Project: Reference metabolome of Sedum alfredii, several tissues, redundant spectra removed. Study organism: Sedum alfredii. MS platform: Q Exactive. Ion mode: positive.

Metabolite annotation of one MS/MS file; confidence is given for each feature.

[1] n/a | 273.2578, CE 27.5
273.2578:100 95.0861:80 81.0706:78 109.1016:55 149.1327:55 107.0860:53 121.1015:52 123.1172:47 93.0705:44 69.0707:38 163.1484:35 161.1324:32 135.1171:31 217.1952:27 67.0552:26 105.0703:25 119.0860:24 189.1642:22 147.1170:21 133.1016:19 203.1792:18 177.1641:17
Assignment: The ion is C20H33+.

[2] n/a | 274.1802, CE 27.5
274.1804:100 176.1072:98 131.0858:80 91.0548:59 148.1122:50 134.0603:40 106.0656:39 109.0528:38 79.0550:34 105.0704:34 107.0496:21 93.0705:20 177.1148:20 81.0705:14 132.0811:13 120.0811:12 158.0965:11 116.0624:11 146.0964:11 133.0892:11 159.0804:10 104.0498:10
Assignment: The ion is C17H24NO2+.

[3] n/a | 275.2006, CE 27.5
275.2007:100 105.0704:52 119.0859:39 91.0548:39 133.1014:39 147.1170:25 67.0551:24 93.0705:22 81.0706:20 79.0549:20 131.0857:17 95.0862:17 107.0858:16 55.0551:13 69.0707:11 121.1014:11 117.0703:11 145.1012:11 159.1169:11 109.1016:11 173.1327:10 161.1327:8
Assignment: The ion is C18H27O2+. Class: Fatty Acyls.

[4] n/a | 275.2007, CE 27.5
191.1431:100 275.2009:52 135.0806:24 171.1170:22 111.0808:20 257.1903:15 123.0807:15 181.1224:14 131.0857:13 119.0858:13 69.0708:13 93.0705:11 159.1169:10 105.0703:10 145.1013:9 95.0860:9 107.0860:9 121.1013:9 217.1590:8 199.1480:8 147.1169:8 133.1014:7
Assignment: The ion is C18H27O2+.
Structure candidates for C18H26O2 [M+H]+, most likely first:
- 0.36 CC(=O)C=CC=C(C)C=CC12OC1(C)CCCC2(C)C
- 0.17 CC(=O)CCC=C(C)C=CC1=C(C)C(=O)CCC1(C)C
- 0.04 CC(=O)CCC=C(C)C=CC1C(C)=CC(=O)CC1(C)C
- 0.04 CC(=O)C=CC1(C)C(C)CCC2(C)C(C)=CC(=O)CC21
- 0.39 something else

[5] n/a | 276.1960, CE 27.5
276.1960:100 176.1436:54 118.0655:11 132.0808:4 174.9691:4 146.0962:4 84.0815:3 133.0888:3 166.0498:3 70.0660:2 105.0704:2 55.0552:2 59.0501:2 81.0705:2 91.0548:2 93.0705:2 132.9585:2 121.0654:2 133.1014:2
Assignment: The ion is C17H26NO2+.
